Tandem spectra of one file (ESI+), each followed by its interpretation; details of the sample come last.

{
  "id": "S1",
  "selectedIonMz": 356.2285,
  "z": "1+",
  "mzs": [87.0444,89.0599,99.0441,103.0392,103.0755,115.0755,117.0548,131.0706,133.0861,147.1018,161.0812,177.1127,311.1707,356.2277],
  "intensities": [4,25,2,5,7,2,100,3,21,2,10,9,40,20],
  "ann": ["","C4H9O2+","","C4H7O3+","C5H11O2+","","C5H9O3+","","C6H13O3+","","C7H13O4+","C8H17O4+","C13H27O8+ (loss of C2H7N)","precursor"]
}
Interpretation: C15H34NO8+; most likely C15H30O8 as [M+NH4]+. No structure assigned. Estimated probability 0.94. tR 222 s.
Ranked candidates for C15H30O8 [M+NH4]+: CCOCCOCCOCCOCCOCCOCC(=O)OC: 30%; CCOC(=O)CCOCCOCCOCCOCCOCCO: 4%; something else: 66%

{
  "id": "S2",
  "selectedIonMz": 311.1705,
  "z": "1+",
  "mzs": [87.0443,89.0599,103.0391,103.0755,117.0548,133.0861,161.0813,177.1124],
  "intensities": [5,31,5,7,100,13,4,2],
  "ann": ["C4H7O2+","C4H9O2+","C4H7O3+","C5H11O2+","C5H9O3+","C6H13O3+","C7H13O4+",""]
}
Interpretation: Ion formula C13H27O8+; adduct and structure open. Class: Carboxylic acids and derivatives. Estimated probability 1.00. tR 223 s.

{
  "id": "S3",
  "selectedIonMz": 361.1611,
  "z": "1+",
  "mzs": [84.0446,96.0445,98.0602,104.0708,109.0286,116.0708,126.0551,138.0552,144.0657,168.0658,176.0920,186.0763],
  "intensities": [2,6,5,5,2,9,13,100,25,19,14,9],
  "ann": ["","C5H6NO+","C5H8NO+","C4H10NO2+","","C5H10NO2+","C6H8NO2+","C7H8NO2+","C6H10NO3+","C8H10NO3+","C7H14NO4+","C8H12NO4+"]
}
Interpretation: Best ion formula, uncertain: C15H25N2O8+. Estimated probability 0.62. tR 223 s.
Ranked candidates: COC(=O)C(C)NC(=O)C(C)OC1C(O)C2COC(O2)C1NC(C)=O as [M+H]+ (in silico): 9%; COC(=O)C(C)NC(=O)C(C)OC1C(O)C(CO)OC(O)C1NC(C)=O as [M+H-H2O]+ (in silico): 4%; something else: 87%

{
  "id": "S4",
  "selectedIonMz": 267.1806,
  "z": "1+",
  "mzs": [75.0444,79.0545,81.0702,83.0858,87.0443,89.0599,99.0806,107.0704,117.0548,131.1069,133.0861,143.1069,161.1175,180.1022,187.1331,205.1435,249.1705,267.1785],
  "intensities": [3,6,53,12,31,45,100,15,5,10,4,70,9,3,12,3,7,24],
  "ann": ["","C6H7+","C6H9+","C6H11+","C4H7O2+","C4H9O2+","C6H11O+","C4H11O3+","C5H9O3+","C7H15O2+","","C8H15O2+","C8H17O3+","","C10H19O3+ (loss of C2H8O3)","","C12H25O5+ (loss of H2O)","precursor"]
}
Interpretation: Ion formula C12H27O6+; adduct and structure open. Class: Organooxygen compounds. Estimated probability 1.00. tR 225 s.

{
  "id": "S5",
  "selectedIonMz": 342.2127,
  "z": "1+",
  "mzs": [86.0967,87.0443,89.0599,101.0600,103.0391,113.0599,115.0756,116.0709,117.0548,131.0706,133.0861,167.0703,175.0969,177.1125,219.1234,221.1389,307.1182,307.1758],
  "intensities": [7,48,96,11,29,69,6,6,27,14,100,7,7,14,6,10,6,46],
  "ann": ["","C4H7O2+","C4H9O2+","C5H9O2+","C4H7O3+","C6H9O2+","C6H11O2+","","C5H9O3+","C6H11O3+","C6H13O3+","C9H11O3+","C8H15O4+","C8H17O4+","","C10H21O5+","","C14H27O7+ (loss of H2O + NH3)"]
}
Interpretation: Ion formula C14H32NO8+; adduct and structure open. Estimated probability 1.00. tR 226 s.

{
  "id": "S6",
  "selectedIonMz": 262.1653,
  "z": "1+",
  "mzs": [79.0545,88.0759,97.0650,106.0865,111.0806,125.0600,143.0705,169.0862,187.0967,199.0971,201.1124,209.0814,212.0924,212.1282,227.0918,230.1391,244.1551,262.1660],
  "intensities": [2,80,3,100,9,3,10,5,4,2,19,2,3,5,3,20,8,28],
  "ann": ["","C4H10NO+","","C4H12NO2+","C7H11O+","","C7H11O3+","C9H13O3+ (loss of C3H11NO2)","","","C10H17O4+ (loss of C2H7NO)","","","C11H18NO3+ (loss of CH6O2)","","C11H20NO4+ (loss of CH4O)","C12H22NO4+ (loss of H2O)","precursor"]
}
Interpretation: C12H24NO5+; most likely C12H23NO5 as [M+H]+. No structure assigned. Estimated probability 1.00. tR 230 s.

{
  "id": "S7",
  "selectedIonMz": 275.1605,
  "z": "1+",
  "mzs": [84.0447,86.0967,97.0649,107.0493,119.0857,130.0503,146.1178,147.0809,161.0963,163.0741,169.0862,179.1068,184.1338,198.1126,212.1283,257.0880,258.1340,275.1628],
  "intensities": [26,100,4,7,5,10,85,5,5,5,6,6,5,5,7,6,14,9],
  "ann": ["C4H6NO+","C5H12N+","","","","C5H8NO3+","C7H16NO2+","","","","C9H13O3+","","C10H18NO2+ (loss of C2H5NO3)","C10H16NO3+ (loss of C2H7NO2)","C11H18NO3+ (loss of CH5NO2)","","C12H20NO5+ (loss of NH3)","precursor"]
}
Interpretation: Level 3: related to the [M+H]+ ion of gamma-Glutamylleucine, CC(C)CC(N=C(O)CCC(N)C(=O)O)C(=O)O, with +CH2 (+14.0157 Da). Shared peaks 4, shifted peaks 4. So [M+H]+ of C12H22N2O5. The link is tentative. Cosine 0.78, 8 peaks. tR 231 s.

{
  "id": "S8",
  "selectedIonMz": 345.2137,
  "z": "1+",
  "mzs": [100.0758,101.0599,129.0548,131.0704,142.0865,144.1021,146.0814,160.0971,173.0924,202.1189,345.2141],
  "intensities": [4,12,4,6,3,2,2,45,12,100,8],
  "ann": ["C5H10NO+","C5H9O2+","C6H9O3+","C6H11O3+","","","","C7H14NO3+","C7H13N2O3+","C8H16N3O3+","precursor"]
}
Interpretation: Ion formula C15H29N4O5+; adduct and structure open. Estimated probability 0.93. tR 236 s.

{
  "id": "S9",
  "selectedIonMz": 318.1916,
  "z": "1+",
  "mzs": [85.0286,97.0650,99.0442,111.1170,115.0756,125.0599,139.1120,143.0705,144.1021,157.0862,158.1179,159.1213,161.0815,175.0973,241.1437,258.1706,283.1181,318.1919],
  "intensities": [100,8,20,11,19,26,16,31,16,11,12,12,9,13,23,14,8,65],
  "ann": ["C4H5O2+","C6H9O+","C5H7O2+","C8H15+","C6H11O2+","C7H9O2+","C9H15O+","C7H11O3+","C7H14NO2+","C8H13O3+","C8H16NO2+","","C7H13O4+","C8H15O4+","C13H21O4+ (loss of C2H7NO2)","C13H24NO4+ (loss of C2H4O2)","","precursor"]
}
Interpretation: Level 3: CAR 8:1;O2 | C15H27NO6 | [M+H]+. tR 238 s.

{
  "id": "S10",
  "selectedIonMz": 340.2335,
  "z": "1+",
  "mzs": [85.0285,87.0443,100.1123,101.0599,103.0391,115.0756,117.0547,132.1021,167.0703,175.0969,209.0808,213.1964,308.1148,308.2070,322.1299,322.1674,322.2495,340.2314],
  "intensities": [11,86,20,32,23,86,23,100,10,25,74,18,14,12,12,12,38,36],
  "ann": ["C4H5O2+","C4H7O2+","C6H14N+","C5H9O2+","C4H7O3+","C6H11O2+","C5H9O3+","C6H14NO2+","C9H11O3+","C8H15O4+","","","","C14H30NO6+ (loss of CH4O)","","","","precursor"]
}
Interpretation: Ion formula C15H34NO7+; adduct and structure open. This ion alone may not settle the call. Estimated probability 0.96. tR 239 s.

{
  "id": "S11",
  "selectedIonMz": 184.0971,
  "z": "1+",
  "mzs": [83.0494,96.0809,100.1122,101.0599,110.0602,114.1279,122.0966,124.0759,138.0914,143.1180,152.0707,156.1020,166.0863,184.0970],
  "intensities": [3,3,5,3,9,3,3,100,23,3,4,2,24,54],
  "ann": ["","","C6H14N+ (loss of C3O3)","","C6H8NO+ (loss of C3H6O2)","","","C7H10NO+ (loss of C2H4O2)","C8H12NO+ (loss of CH2O2)","","C8H10NO2+ (loss of CH4O)","","C9H12NO2+ (loss of H2O)","precursor"]
}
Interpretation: Ion formula C9H14NO3+; adduct and structure open. Estimated probability 1.00. tR 240 s.

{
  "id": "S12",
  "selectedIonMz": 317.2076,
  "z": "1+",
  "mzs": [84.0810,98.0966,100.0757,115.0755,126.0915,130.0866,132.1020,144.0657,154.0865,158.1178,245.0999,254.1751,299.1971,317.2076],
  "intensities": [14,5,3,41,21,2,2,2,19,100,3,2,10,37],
  "ann": ["C5H10N+","C6H12N+","","C6H11O2+","C7H12NO+","","","","C8H12NO2+","C8H16NO2+","","","C15H27N2O4+ (loss of H2O)","precursor"]
}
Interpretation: C15H29N2O5+; most likely C15H28N2O5 as [M+H]+. No structure assigned. Class: Carboxylic acids and derivatives. Estimated probability 0.89. tR 240 s.

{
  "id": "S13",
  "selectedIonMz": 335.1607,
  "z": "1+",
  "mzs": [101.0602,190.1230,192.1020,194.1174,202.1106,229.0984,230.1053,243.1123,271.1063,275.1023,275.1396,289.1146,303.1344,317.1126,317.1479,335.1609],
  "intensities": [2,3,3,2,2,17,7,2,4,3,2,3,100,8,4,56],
  "ann": ["","","","","","C13H13N2O2+","","","","","","","C16H19N2O4+ (loss of CH4O)","","","precursor"]
}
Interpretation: Ion formula C17H23N2O5+; adduct and structure open. Estimated probability 0.90. tR 241 s.

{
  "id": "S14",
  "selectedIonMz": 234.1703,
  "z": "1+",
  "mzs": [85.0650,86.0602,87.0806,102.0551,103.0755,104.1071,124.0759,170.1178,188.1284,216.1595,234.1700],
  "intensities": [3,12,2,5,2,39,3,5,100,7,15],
  "ann": ["","C4H8NO+","","C4H8NO2+","","C5H14NO+","","C9H16NO2+ (loss of C2H8O2)","C9H18NO3+ (loss of C2H6O)","C11H22NO3+ (loss of H2O)","precursor"]
}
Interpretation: Ion formula C11H24NO4+; adduct and structure open. Class: Organooxygen compounds. Estimated probability 1.00. tR 242 s.

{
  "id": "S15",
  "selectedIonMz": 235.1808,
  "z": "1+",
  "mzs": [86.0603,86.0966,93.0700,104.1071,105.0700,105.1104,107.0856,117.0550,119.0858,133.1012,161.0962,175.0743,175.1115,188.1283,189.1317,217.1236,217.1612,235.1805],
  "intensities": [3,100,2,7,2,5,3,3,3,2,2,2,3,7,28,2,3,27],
  "ann": ["","C5H12N+","","C5H14NO+","","","","","","","","","","","","","","precursor"]
}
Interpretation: C14H23N2O+; most likely C14H22N2O as [M+H]+. No structure assigned. Class: Benzene and substituted derivatives. Estimated probability 0.97. tR 242 s.

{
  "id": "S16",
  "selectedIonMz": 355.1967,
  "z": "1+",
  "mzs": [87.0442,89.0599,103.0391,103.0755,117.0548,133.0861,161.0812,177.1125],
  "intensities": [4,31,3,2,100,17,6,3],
  "ann": ["","C4H9O2+","","","C5H9O3+","C6H13O3+","C7H13O4+",""]
}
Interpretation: Ion formula C15H31O9+; adduct and structure open. Class: Carboxylic acids and derivatives. Estimated probability 1.00. tR 243 s.

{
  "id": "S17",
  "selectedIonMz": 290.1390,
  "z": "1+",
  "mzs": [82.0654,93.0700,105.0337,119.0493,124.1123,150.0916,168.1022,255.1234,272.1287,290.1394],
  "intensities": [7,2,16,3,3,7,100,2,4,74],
  "ann": ["C5H8N+","C7H9+","C7H5O+ benzoyl","C8H7O+","C8H14N+","C9H12NO+","C9H14NO2+ from *C1CC2CCC(C1C(=O)O)N2C","","C16H18NO3+ (loss of H2O)","precursor"]
}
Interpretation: C16H19NO4, seen as [M+H]+. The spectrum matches Benzoylecgonine, CN1C2CCC1C(C(=O)O)C(OC(=O)c1ccccc1)C2 (MSI level 2). Compound class: Benzenoids / Benzene and substituted derivatives. tR 243 s.

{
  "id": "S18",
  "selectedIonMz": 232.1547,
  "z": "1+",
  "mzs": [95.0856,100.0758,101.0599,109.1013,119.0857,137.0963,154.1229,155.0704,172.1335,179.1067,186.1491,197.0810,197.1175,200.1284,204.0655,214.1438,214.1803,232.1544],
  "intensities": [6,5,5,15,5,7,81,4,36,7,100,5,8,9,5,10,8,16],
  "ann": ["C7H11+","C5H10NO+","C5H9O2+","C8H13+","C9H11+","C9H13O+ (loss of C2H9NO3)","C9H16NO+ (loss of C2H6O3)","C8H11O3+ (loss of C3H11NO)","C9H18NO2+ (loss of C2H4O2)","C11H15O2+ (loss of 2 H2O + NH3)","C10H20NO2+ (loss of CH2O2)","","C11H17O3+ (loss of H2O + NH3)","C10H18NO3+ (loss of CH4O)","","C11H20NO3+ (loss of H2O)","","precursor"]
}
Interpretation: Ion formula C11H22NO4+; adduct and structure open. Class: Carboxylic acids and derivatives. Estimated probability 1.00. tR 243 s.

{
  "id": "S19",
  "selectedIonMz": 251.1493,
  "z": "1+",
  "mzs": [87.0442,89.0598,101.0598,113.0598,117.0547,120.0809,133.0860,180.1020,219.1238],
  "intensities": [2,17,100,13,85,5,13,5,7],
  "ann": ["","C4H9O2+","C5H9O2+","C6H9O2+","C5H9O3+","","C6H13O3+","","C10H19O5+ (loss of CH4O)"]
}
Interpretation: C11H23O6+; most likely C11H22O6 as [M+H]+. No structure assigned. Estimated probability 0.91. tR 244 s.

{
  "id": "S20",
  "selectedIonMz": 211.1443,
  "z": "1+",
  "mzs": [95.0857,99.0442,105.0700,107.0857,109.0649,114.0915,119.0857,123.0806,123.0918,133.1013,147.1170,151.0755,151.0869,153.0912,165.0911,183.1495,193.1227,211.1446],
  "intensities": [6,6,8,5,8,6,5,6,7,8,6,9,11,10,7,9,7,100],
  "ann": ["C7H11+","C5H7O2+","C8H9+","C8H11+","C7H9O+","C6H12NO+ (loss of C5H7NO)","C9H11+ (loss of C2H8N2O2)","C8H11O+ (loss of C3H8N2O)","C7H11N2+ (loss of C4H8O2)","C10H13+ (loss of CH6N2O2)","","C9H11O2+ (loss of C2H8N2)","C8H11N2O+ (loss of C3H8O)","C9H13O2+ (loss of C2H6N2)","C10H13O2+ (loss of CH6N2)","C10H19N2O+ (loss of CO)","","precursor"]
}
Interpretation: Best ion formula, uncertain: C11H19N2O2+. Estimated probability 0.72. tR 244 s.

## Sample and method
Source given for the study: environmental samples
Mass spectrometer: Q Exactive
Preparation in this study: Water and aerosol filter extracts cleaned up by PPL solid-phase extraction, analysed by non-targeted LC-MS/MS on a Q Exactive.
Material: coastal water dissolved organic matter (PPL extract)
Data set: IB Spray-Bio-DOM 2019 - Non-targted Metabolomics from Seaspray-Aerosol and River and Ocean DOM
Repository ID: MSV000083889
